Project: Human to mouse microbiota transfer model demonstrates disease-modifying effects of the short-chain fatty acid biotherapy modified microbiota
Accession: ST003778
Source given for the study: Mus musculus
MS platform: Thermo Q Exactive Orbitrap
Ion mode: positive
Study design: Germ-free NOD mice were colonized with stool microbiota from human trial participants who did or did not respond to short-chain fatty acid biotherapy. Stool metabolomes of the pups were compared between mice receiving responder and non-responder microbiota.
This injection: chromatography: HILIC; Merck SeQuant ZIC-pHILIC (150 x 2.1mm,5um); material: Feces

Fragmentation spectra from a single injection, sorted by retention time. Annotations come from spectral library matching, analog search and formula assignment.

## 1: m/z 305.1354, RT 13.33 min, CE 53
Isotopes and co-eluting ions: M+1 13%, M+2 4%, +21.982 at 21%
84.0809:999 C5H10N+, 305.1338:499 precursor, 186.0767:277 C8H12NO4+ loss of C4H9NO3, 147.1131:257 C6H15N2O2+ loss of C6H6O5, 287.1234:255 C12H19N2O6+ loss of H2O, 70.0653:207 C4H8N+, 130.0865:163 C6H12NO2+ loss of C6H9NO5, 227.1031:147 C10H15N2O4+ loss of C2H6O3, 241.1183:124 C11H17N2O4+ loss of CH2O2 + H2O, 185.0925:123 C8H13N2O3+ loss of C4H8O4, 269.1130:112 C12H17N2O5+ loss of 2 H2O, 286.1402:110, 70.0289:86 C3H4NO+, 88.0394:85 C3H6NO2+, 288.1046:82, 85.0843:76, 134.0604:71 C8H8NO+ loss of C4H13NO6, 68.0496:69 C4H6N+, 80.0496:67 C5H6N+, 240.1349:66, 56.0497:64 C3H6N+, 199.1082:62 C9H15N2O3+ loss of C3H6O4, 216.1347:60, 67.0545:55 C5H7+, 191.0820:54 C10H11N2O2+ loss of C2H10O5, 192.0663:54 C10H10NO3+ loss of C2H11NO4, 107.0605:53 C6H7N2+ loss of C6H14O7, 209.0928:52 C10H13N2O3+ loss of C2H8O4, 179.0822:51 C9H11N2O2+ loss of C3H10O5, 116.0707:50 C5H10NO2+ loss of C7H11NO5, 114.0552:48 C5H8NO2+ loss of C7H13NO5, 84.0445:47 C4H6NO+, 210.0764:47 C10H12NO4+ loss of C2H9NO3, 81.0336:47 C5H5O+, 82.0653:46 C5H8N+, 211.1086:45 C10H15N2O3+ loss of C2H6O4
Annotation?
C12H21N2O7+; most likely C12H20N2O7 as [M+H]+. No structure assigned. Likely class: Carboxylic acids and derivatives.

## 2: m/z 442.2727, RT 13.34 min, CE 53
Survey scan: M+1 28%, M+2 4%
107.0493:999 C7H7O+, 442.2708:986 precursor, 206.1181:840 C12H16NO2+, 72.0809:626 C4H10N+, 205.1341:154 C12H17N2O+, 84.0809:130 C5H10N+, 207.1215:105, 70.0653:90 C4H8N+, 425.2447:71 C25H33N2O4+ loss of NH3, 108.0527:67, 220.1337:64 C13H18NO2+, 276.2076:63 C16H26N3O+ loss of C9H10O3, 277.1897:57, 149.0600:53 C9H9O2+, 95.0493:51 C6H7O+, 294.2176:47 C16H28N3O2+ loss of C9H8O2, 79.0544:42 C6H7+, 112.1122:39, 73.0843:26, 116.0707:24, 100.0758:24, 58.0654:24, 130.0864:21, 426.2466:20, 121.0649:20
What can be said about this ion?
C25H36N3O4+; most likely C25H35N3O4 as [M+H]+. No structure assigned. Likely class: Phenols.
Structure candidates for C25H35N3O4 [M+H]+, most likely first: NCCCCN(CCCNC(=O)CCc1ccc(O)cc1)C(=O)CCc1ccc(O)cc1 (in silico) (17%); O=C(CCc1ccc(O)cc1)NCCCCNCCCNC(=O)CCc1ccc(O)cc1 (in silico) (3%); something else (80%)

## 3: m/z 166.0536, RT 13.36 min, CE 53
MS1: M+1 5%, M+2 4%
74.0238:999 C2H4NO2+ loss of C3H8OS, 75.0265:211, 56.0498:202 C3H6N+ loss of C2H6O3S, 102.0551:178 C4H8NO2+ from *CCC(N)C(=O)O, 149.0269:144 C5H9O3S+ loss of NH3, 166.0534:113 precursor, 123.0442:81, 95.0493:47, 96.9953:29, 120.0811:28, 74.0601:26 C3H8NO+ loss of C2H4O2S
Annotation?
Methionine sulfoxide, C5H11NO3S, [M+H]+, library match (level 2). SMILES CS(=O)CCC(N)C(=O)O

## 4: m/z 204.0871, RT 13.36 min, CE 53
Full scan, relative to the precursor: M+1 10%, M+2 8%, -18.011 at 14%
144.0658:999 C6H10NO3+ loss of C2H4O2, 146.0814:943 C6H12NO3+ loss of C2H2O2, 96.0445:900 C5H6NO+ loss of C3H8O4, 97.0285:845 C5H5O2+ loss of C3H9NO3, 139.0502:590, 187.0715:519, 61.0399:501, 69.0337:490 C4H5O+ loss of C4H9NO4, 87.0441:486 C4H7O2+ loss of C4H7NO3, 86.0601:478 C4H8NO+ loss of C4H6O4, 98.0601:467 C5H8NO+ loss of C3H6O4, 128.0708:405 C6H10NO2+ loss of C2H4O3, 81.0336:383 C5H5O+ loss of C3H9NO4, 72.0445:375 C3H6NO+ loss of C5H8O4, 70.0653:306 C4H8N+ loss of C4H6O5, 129.0548:280 C6H9O3+ loss of C2H5NO2, 188.0920:266, 126.0552:239 C6H8NO2+ loss of C2H6O3, 169.0600:238, 85.0285:229 C4H5O2+ loss of C4H9NO3, 71.0493:226 C4H7O+ loss of C4H7NO4, 80.0496:221 C5H6N+ loss of C3H8O5, 127.0393:205 C6H7O3+ loss of C2H7NO2, 99.0441:195 C5H7O2+ loss of C3H7NO3, 157.0611:175, 60.0446:174 C2H6NO+ loss of C6H8O4, 142.0865:165 C7H12NO2+ loss of CH2O3, 84.0445:161 C4H6NO+ loss of C4H8O4, 117.0547:156 C5H9O3+ loss of C3H5NO2, 151.0502:155, 109.0286:152 C6H5O2+ loss of C2H9NO3, 68.0496:150 C4H6N+ loss of C4H8O5, 84.0809:148 C5H10N+ loss of C3H4O5, 82.0653:140 C5H8N+ loss of C3H6O5, 170.0812:135, 160.0972:135 C7H14NO3+ loss of CO2
Best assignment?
Composition C8H14NO5+; not identified further.

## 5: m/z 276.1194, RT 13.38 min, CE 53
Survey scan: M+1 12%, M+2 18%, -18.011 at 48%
276.1195:999 precursor, 84.0809:489 C5H10N+ loss of C5H8N2O6, 258.1095:136 C10H16N3O5+ loss of H2O, 259.1302:119, 70.0653:116 C4H8N+, 231.1343:116, 114.0664:103 C4H8N3O+ loss of C6H10O5, 132.0769:79 C4H10N3O2+ loss of C6H8O4, 130.0865:74 C6H12NO2+ loss of C4H6N2O4, 170.0566:66 C6H8N3O3+ loss of C4H10O3, 116.0710:47 C5H10NO2+ loss of C5H8N2O4, 90.0551:47 C3H8NO2+ loss of C7H10N2O4, 98.0604:44 C5H8NO+ loss of C5H10N2O5, 107.0607:39 C6H7N2+ loss of C4H11NO6, 169.0975:38 C8H13N2O2+ loss of C2H5NO4, 69.0335:37 C4H5O+, 56.0498:36 C3H6N+, 240.1001:36, 172.0973:34 C8H14NO3+ loss of C2H4N2O3, 80.0495:34 C5H6N+ loss of C5H12N2O6, 186.0878:32 C7H12N3O3+ loss of C3H6O3, 69.0448:29 C3H5N2+, 84.0446:29 C4H6NO+ loss of C6H12N2O5, 179.1180:28, 68.0497:28 C4H6N+, 121.0761:27 C7H9N2+ loss of C3H9NO6, 87.0554:26 C3H7N2O+ loss of C7H11NO5, 97.0396:26 C4H5N2O+ loss of C6H13NO5, 235.1290:26, 230.1152:25, 184.0723:25 C7H10N3O3+ loss of C3H8O3, 213.1243:25, 82.0653:24 C5H8N+ loss of C5H10N2O6, 234.1860:23, 210.0875:22 C9H12N3O3+ loss of CH6O3, 228.0984:22 C9H14N3O4+ loss of CH4O2
What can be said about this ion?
Ion formula probably C10H18N3O6+.

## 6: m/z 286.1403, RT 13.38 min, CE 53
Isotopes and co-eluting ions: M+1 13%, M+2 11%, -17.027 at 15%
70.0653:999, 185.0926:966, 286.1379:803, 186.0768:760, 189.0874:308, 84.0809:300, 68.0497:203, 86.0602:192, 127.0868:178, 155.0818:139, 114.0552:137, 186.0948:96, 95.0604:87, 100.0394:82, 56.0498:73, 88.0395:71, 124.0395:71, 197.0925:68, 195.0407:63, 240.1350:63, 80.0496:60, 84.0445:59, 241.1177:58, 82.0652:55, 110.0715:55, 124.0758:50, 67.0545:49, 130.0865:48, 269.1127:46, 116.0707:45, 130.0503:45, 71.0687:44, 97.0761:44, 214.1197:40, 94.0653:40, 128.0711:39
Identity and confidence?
No confident match or formula.

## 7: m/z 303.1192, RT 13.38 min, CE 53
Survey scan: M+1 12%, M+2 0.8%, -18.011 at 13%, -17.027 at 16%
84.0809:999 C5H10N+, 303.1189:547 precursor, 202.0715:448 C8H12NO5+ loss of C4H7NO2, 70.0653:353 C4H8N+, 147.1130:329 C6H15N2O2+ loss of C6H4O5, 130.0865:224 C6H12NO2+ loss of C6H7NO5, 185.0924:179 C8H13N2O3+ loss of C4H6O4, 184.0608:177 C8H10NO4+ loss of C4H9NO3, 286.1404:174, 140.0708:167 C7H10NO2+ loss of C5H9NO5, 114.0551:110 C5H8NO2+ loss of C7H11NO5, 100.0394:107 C4H6NO2+, 68.0497:107 C4H6N+, 199.1082:95 C9H15N2O3+ loss of C3H4O4, 112.0758:90 C6H10NO+ loss of C6H9NO6, 86.0601:89 C4H8NO+, 116.0707:82 C5H10NO2+ loss of C7H9NO5, 88.0394:81 C3H6NO2+, 240.1349:79, 112.0395:78 C5H6NO2+ loss of C7H13NO5, 158.0813:78 C7H12NO3+ loss of C5H7NO4, 285.1078:77 C12H17N2O6+ loss of H2O, 84.0445:76 C4H6NO+, 216.1343:76, 70.0289:74 C3H4NO+, 56.0498:66 C3H6N+, 258.1448:58, 262.1399:55, 82.0652:53 C5H8N+, 102.0549:52 C4H8NO2+, 203.0746:48, 130.0504:47 C5H8NO3+ loss of C7H11NO4, 67.0545:43 C5H7+, 156.0656:42 C7H10NO3+ loss of C5H9NO4, 94.0654:42 C6H8N+, 128.0709:40 C6H10NO2+ loss of C6H9NO5
Best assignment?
Composition C12H19N2O7+; not identified further. Likely class: Carboxylic acids and derivatives.

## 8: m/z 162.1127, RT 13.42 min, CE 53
87.0442:999 C4H7O2+ loss of C3H9NO, 98.0602:972 C5H8NO+ loss of C2H8O2, 162.1128:911 precursor, 126.0915:261 C7H12NO+ loss of 2 H2O, 102.0551:213 C4H8NO2+ loss of C3H8O, 84.0445:195 C4H6NO+ loss of C3H10O2, 70.0653:190 C4H8N+ loss of C3H8O3, 76.0758:186 C3H10NO+ loss of C4H6O2, 144.0658:158, 69.0337:145 C4H5O+ loss of C3H11NO2, 60.0447:108 C2H6NO+ loss of C5H10O2, 97.0286:87, 126.0552:84, 116.0708:83 C5H10NO2+ loss of C2H6O, 76.0395:73 C2H6NO2+ loss of C5H10O, 58.0654:71 C3H8N+ loss of C4H8O3, 99.0633:52, 88.0475:49, 72.0446:48 C3H6NO+ loss of C4H10O2, 96.0445:43 C5H6NO+ loss of C2H10O2, 114.0551:38, 68.0497:36, 144.1020:33, 85.0285:32, 127.0392:29, 86.0601:25, 60.0811:24, 105.0337:23, 103.0391:23, 56.0498:22, 127.0952:21
What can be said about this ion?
Composition C7H16NO3+; not identified further.

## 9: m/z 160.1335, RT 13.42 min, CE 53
160.1335:999 precursor, 101.0599:377 C5H9O2+ loss of C3H9N, 60.0810:280 C3H10N+ loss of C5H8O2, 96.0809:271 C6H10N+ loss of C2H8O2, 100.0758:175 C5H10NO+ loss of C3H8O, 142.0865:175, 70.0653:130 C4H8N+ loss of C4H10O2, 114.0915:119 C6H12NO+ loss of C2H6O, 82.0653:94 C5H8N+ loss of C3H10O2, 102.0551:74 C4H8NO2+ loss of C4H10, 83.0493:59 C5H7O+ loss of C3H11NO, 58.0654:57 C3H8N+ loss of C5H10O2, 124.0759:57, 114.0552:56, 79.0544:53 C6H7+ loss of C2H11NO2, 59.0494:52 C3H7O+ loss of C5H11NO, 55.0545:39 C4H7+ loss of C4H11NO2, 86.0601:34 C4H8NO+ loss of C4H10O, 68.0496:31 C4H6N+ loss of C4H12O2, 97.0648:30 C6H9O+ loss of C2H9NO, 98.0602:29 C5H8NO+ loss of C3H10O, 69.0700:28 C5H9+ loss of C3H9NO2, 130.0499:27, 84.0446:26 C4H6NO+ loss of C4H12O, 102.0631:24, 97.0284:22, 97.0844:20, 71.0686:18, 69.0336:17 C4H5O+ loss of C4H13NO, 53.0389:17 C4H5+ loss of C4H13NO2, 95.0493:17, 67.0544:16 C5H7+ loss of C3H11NO2, 80.0495:15, 81.0335:14, 71.0492:13, 56.0497:12
Which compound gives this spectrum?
Composition C8H18NO2+; not identified further.

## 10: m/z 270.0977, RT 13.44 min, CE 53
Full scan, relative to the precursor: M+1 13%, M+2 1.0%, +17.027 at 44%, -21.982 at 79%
270.0973:999 precursor, 140.0345:951 C6H6NO3+ loss of C6H10O3, 112.0395:458 C5H6NO2+ loss of C7H10O4, 84.0809:217 C5H10N+ loss of C7H6O6, 85.0649:204 C5H9O+ loss of C7H7NO5, 70.0653:164 C4H8N+, 124.0395:164 C6H6NO2+ loss of C6H10O4, 67.0544:88 C5H7+, 110.0714:75, 130.0864:73 C6H12NO2+ loss of C6H4O4, 141.0380:62, 252.0850:59, 108.0445:51 C6H6NO+ loss of C6H10O5, 224.0901:46, 80.0496:45 C5H6N+ loss of C7H10O6, 127.0393:44 C6H7O3+ loss of C6H9NO3, 82.0652:43 C5H8N+ loss of C7H8O6, 181.0975:43, 156.0773:42, 95.0492:40 C6H7O+ loss of C6H9NO5, 116.0708:38, 68.0497:38, 126.0554:38, 65.0389:35, 253.1318:35, 94.0288:35, 110.0605:34, 69.0336:33, 84.0445:32, 122.0601:31, 96.0445:30, 95.0602:29, 206.0814:29, 97.0286:29, 94.0654:27, 113.0431:24
What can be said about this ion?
Composition C12H16NO6+; not identified further.

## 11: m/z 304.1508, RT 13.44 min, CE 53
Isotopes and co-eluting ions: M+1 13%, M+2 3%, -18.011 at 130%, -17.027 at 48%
84.0810:999 C5H10N+, 304.1519:332 precursor, 202.0716:283 C8H12NO5+ loss of C4H10N2O, 147.1132:270 C6H15N2O2+ loss of C6H7NO4, 70.0653:258 C4H8N+, 186.0768:256 C8H12NO4+ loss of C4H10N2O2, 130.0866:153 C6H12NO2+ loss of C6H10N2O4, 287.1222:148, 184.0610:133 C8H10NO4+ loss of C4H12N2O2, 185.0926:130 C8H13N2O3+ loss of C4H9NO3, 241.1184:121 C11H17N2O4+ loss of CH5NO2, 286.1406:113 C12H20N3O5+ loss of H2O, 140.0710:99 C7H10NO2+ loss of C5H12N2O4, 88.0395:97 C3H6NO2+, 68.0497:92 C4H6N+, 56.0498:86 C3H6N+, 70.0290:79 C3H4NO+, 114.0552:79 C5H8NO2+ loss of C7H14N2O4, 100.0395:77 C4H6NO2+, 199.1082:69 C9H15N2O3+ loss of C3H7NO3, 269.1129:66 C12H17N2O5+ loss of H2O + NH3, 86.0603:64 C4H8NO+, 240.1347:63 C11H18N3O3+ loss of CH2O2 + H2O, 112.0759:62 C6H10NO+ loss of C6H12N2O5, 216.1355:61 C9H18N3O3+ loss of C3H4O3, 258.1447:59 C11H20N3O4+ loss of CH2O2, 158.0815:55 C7H12NO3+ loss of C5H10N2O3, 112.0394:51 C5H6NO2+ loss of C7H16N2O4, 285.1078:51, 85.0843:49, 82.0653:49 C5H8N+, 116.0708:48 C5H10NO2+ loss of C7H12N2O4, 211.1084:48 C10H15N2O3+ loss of C2H7NO3, 203.0746:46, 84.0447:46 C4H6NO+, 130.0500:45 C5H8NO3+ loss of C7H14N2O3
Identity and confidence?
C12H22N3O6+; most likely C12H21N3O6 as [M+H]+. No structure assigned. Likely class: Carboxylic acids and derivatives.

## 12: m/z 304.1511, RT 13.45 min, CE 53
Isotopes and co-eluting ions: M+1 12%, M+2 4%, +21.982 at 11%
84.0809:999 C5H10N+, 304.1517:342 precursor, 202.0716:298 C8H12NO5+ loss of C4H10N2O, 147.1131:284 C6H15N2O2+ loss of C6H7NO4, 70.0653:257 C4H8N+, 186.0767:257 C8H12NO4+ loss of C4H10N2O2, 287.1228:174, 130.0865:173 C6H12NO2+ loss of C6H10N2O4, 185.0926:134 C8H13N2O3+ loss of C4H9NO3, 286.1403:130 C12H20N3O5+ loss of H2O, 184.0609:125 C8H10NO4+ loss of C4H12N2O2, 241.1183:121 C11H17N2O4+ loss of CH5NO2, 140.0710:106 C7H10NO2+ loss of C5H12N2O4, 88.0394:100 C3H6NO2+, 68.0497:86 C4H6N+, 114.0551:84 C5H8NO2+ loss of C7H14N2O4, 240.1345:79 C11H18N3O3+ loss of CH2O2 + H2O, 199.1084:78 C9H15N2O3+ loss of C3H7NO3, 100.0394:76 C4H6NO2+, 70.0290:71 C3H4NO+, 269.1129:69 C12H17N2O5+ loss of H2O + NH3, 258.1454:68 C11H20N3O4+ loss of CH2O2, 112.0758:64 C6H10NO+ loss of C6H12N2O5, 86.0601:59 C4H8NO+, 158.0814:52 C7H12NO3+ loss of C5H10N2O3, 56.0498:51 C3H6N+, 116.0708:51 C5H10NO2+ loss of C7H12N2O4, 85.0843:51, 216.1349:50 C9H18N3O3+ loss of C3H4O3, 84.0445:50 C4H6NO+, 130.0504:48 C5H8NO3+ loss of C7H14N2O3, 129.1025:46 C6H13N2O+ loss of C6H9NO5, 82.0653:46 C5H8N+, 285.1085:44, 262.1404:43 C10H20N3O5+ loss of C2H2O, 112.0394:43 C5H6NO2+ loss of C7H16N2O4
What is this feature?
C12H22N3O6+; most likely C12H21N3O6 as [M+H]+. No structure assigned. Likely class: Carboxylic acids and derivatives.

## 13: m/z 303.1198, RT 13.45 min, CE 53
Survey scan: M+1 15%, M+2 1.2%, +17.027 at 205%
84.0809:999 C5H10N+, 303.1187:596 precursor, 202.0716:461 C8H12NO5+ loss of C4H7NO2, 70.0653:366 C4H8N+, 147.1131:325 C6H15N2O2+ loss of C6H4O5, 130.0866:190 C6H12NO2+ loss of C6H7NO5, 184.0609:188 C8H10NO4+ loss of C4H9NO3, 140.0708:162 C7H10NO2+ loss of C5H9NO5, 185.0926:158 C8H13N2O3+ loss of C4H6O4, 286.1405:140, 100.0394:106 C4H6NO2+, 114.0551:102 C5H8NO2+ loss of C7H11NO5, 258.1451:95, 112.0758:91 C6H10NO+ loss of C6H9NO6, 68.0497:89 C4H6N+, 240.1348:88, 70.0289:88 C3H4NO+, 158.0814:85 C7H12NO3+ loss of C5H7NO4, 88.0395:84 C3H6NO2+, 112.0395:84 C5H6NO2+ loss of C7H13NO5, 116.0708:83 C5H10NO2+ loss of C7H9NO5, 199.1083:81 C9H15N2O3+ loss of C3H4O4, 86.0602:77 C4H8NO+, 216.1351:73, 84.0446:64 C4H6NO+, 285.1078:64 C12H17N2O6+ loss of H2O, 102.0550:57 C4H8NO2+, 262.1400:55, 130.0502:52 C5H8NO3+ loss of C7H11NO4, 56.0498:50 C3H6N+, 156.0657:49 C7H10NO3+ loss of C5H9NO4, 129.1023:49 C6H13N2O+ loss of C6H6O6, 82.0653:44 C5H8N+, 72.0809:42 C4H10N+, 203.0751:41, 67.0544:39
Identity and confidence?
Composition C12H19N2O7+; not identified further. Likely class: Carboxylic acids and derivatives.

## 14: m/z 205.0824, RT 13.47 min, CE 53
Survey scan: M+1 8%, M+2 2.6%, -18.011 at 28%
205.0824:999 precursor, 86.0602:952 C4H8NO+ loss of C3H5NO4, 144.0659:911 C6H10NO3+ loss of CH3NO2, 146.0815:868 C6H12NO3+ loss of CHNO2, 158.0815:701, 87.0442:600 C4H7O2+ loss of C3H6N2O3, 140.0709:560, 96.0445:537 C5H6NO+ loss of C2H7NO4, 97.0286:431 C5H5O2+ loss of C2H8N2O3, 69.0337:410 C4H5O+ loss of C3H8N2O4, 128.0709:408 C6H10NO2+ loss of CH3NO3, 98.0602:393 C5H8NO+ loss of C2H5NO4, 126.0553:350 C6H8NO2+ loss of CH5NO3, 168.0659:349, 186.0765:290, 70.0653:288 C4H8N+ loss of C3H5NO5, 61.0399:285, 187.0715:277 C7H11N2O4+ loss of H2O, 129.0549:262 C6H9O3+ loss of CH4N2O2, 84.0445:260 C4H6NO+ loss of C3H7NO4, 139.0501:252 C6H7N2O2+ loss of CH6O3, 68.0497:244 C4H6N+ loss of C3H7NO5, 84.0809:225 C5H10N+ loss of C2H3NO5, 188.0921:219, 72.0446:200 C3H6NO+ loss of C4H7NO4, 81.0337:193 C5H5O+ loss of C2H8N2O4, 142.0868:184, 138.0553:183, 85.0285:173 C4H5O2+ loss of C3H8N2O3, 60.0447:169 C2H6NO+ loss of C5H7NO4, 82.0653:168 C5H8N+ loss of C2H5NO5, 170.0814:148, 80.0496:147 C5H6N+ loss of C2H7NO5, 71.0494:140 C4H7O+ loss of C3H6N2O4, 114.0551:138 C5H8NO2+ loss of C2H5NO3, 160.0973:137
What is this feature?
Composition C7H13N2O5+; not identified further.

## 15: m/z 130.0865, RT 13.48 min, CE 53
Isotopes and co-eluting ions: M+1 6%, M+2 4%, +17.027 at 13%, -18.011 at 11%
84.0809:999 C5H10N+ loss of CH2O2, 130.0865:778 precursor, 95.0492:543 C6H7O+ loss of H2O + NH3, 67.0544:445 C5H7+ loss of CH5NO2, 83.0493:429 C5H7O+ loss of CH5NO, 113.0599:407 C6H9O2+ loss of NH3, 84.0446:317 C4H6NO+ loss of C2H6O, 112.0758:211 C6H10NO+ loss of H2O, 86.0602:148 C4H8NO+ loss of C2H4O, 56.0498:147 C3H6N+ loss of C3H6O2, 70.0653:116 C4H8N+ loss of C2H4O2, 57.0338:98 C3H5O+ loss of C3H7NO, 72.0446:97 C3H6NO+ loss of C3H6O, 69.0336:94 C4H5O+ loss of C2H7NO, 68.0497:87 C4H6N+ loss of C2H6O2, 69.0701:70 C5H9+ loss of CH3NO2, 85.0843:70, 62.9820:69, 71.0605:61, 71.0242:61, 60.0560:59, 65.0388:56 C5H5+ loss of CH7NO2, 71.0494:55 C4H7O+ loss of C2H5NO, 85.0648:47 C5H9O+ loss of CH3NO, 94.0652:46 C6H8N+ loss of 2 H2O, 55.0544:43 C4H7+ loss of C2H5NO2, 74.0965:41 C4H12N+ loss of C2O2, 82.0652:35, 96.0526:34, 111.0553:31, 88.0758:30, 107.9506:30, 62.9292:29, 57.0701:28, 55.0179:28, 114.0631:25
Annotation?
Composition C6H12NO2+; not identified further. Possibly an in-source product of 11.

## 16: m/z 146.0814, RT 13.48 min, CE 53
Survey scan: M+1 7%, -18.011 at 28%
102.0551:999 C4H8NO2+ loss of C2H4O, 88.0758:659 C4H10NO+ loss of C2H2O2, 56.0498:352 C3H6N+ loss of C3H6O3, 84.0809:325 C5H10N+ loss of CH2O3, 71.0731:323, 88.0394:259 C3H6NO2+ loss of C3H6O, 130.0865:134, 74.0602:100 C3H8NO+ loss of C3H4O2, 85.0649:98 C5H9O+ loss of CH3NO2, 102.0914:89 C5H12NO+ loss of CO2, 101.0790:85, 84.0445:82 C4H6NO+ loss of C2H6O2, 123.9646:62, 65.0388:59 C5H5+ loss of CH7NO3, 64.9275:55, 70.0653:50 C4H8N+ loss of C2H4O3, 103.0587:48, 58.0655:44 C3H8N+ loss of C3H4O3, 112.0759:39, 130.0500:38, 60.0446:35, 101.0169:35, 81.0448:34, 121.0286:29, 100.0758:28, 87.0442:26, 74.0238:25, 72.0809:25, 67.0545:24, 85.0841:23, 83.0682:22, 74.0061:20
What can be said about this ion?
Ion formula probably C6H12NO3+.

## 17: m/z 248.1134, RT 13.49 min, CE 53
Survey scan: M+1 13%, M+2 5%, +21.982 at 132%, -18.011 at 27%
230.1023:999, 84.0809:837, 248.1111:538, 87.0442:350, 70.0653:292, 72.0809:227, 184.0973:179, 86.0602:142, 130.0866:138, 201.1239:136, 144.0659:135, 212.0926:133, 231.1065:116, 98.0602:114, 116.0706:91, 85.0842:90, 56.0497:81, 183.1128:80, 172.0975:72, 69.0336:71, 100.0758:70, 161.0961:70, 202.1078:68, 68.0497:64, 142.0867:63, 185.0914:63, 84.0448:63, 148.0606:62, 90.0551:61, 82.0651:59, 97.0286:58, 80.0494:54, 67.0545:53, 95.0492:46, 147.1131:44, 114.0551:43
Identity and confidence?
Unassigned.

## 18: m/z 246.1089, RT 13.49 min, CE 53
84.0809:999 C5H10N+ loss of C4H6N2O5, 246.1099:937 precursor, 72.0809:462 C4H10N+ loss of C5H6N2O5, 70.0653:274 C4H8N+ loss of C5H8N2O5, 130.0865:270 C6H12NO2+ loss of C3H4N2O3, 147.1131:249 C6H15N2O2+ loss of C3HNO3, 132.0769:219 C4H10N3O2+ loss of C5H6O3, 129.1024:200 C6H13N2O+ loss of C3H3NO4, 201.1238:147, 186.0882:141 C7H12N3O3+ loss of C2H4O2, 184.0972:135, 116.0707:104 C5H10NO2+ loss of C4H6N2O3, 183.1133:100, 84.0445:83 C4H6NO+ loss of C5H10N2O4, 86.0602:78 C4H8NO+ loss of C5H8N2O4, 90.0551:77 C3H8NO2+ loss of C6H8N2O3, 114.0663:62 C4H8N3O+ loss of C5H8O4, 228.1246:60, 228.0994:58, 148.0608:57 C5H10NO4+ loss of C4H6N2O, 56.0497:49 C3H6N+ loss of C6H10N2O5, 68.0496:46 C4H6N+ loss of C5H10N2O5, 114.0553:44 C5H8NO2+ loss of C4H8N2O3, 67.0545:44 C5H7+ loss of C4H9N3O5, 130.0499:42 C5H8NO3+ loss of C4H8N2O2, 200.0920:35, 142.0868:35, 128.0711:34, 229.1184:32, 228.1705:32, 205.0823:31, 80.0495:30, 205.1175:30, 184.0731:29, 81.0338:29, 102.0552:28
Best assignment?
Composition C9H16N3O5+; not identified further. This ion alone may not settle the call.
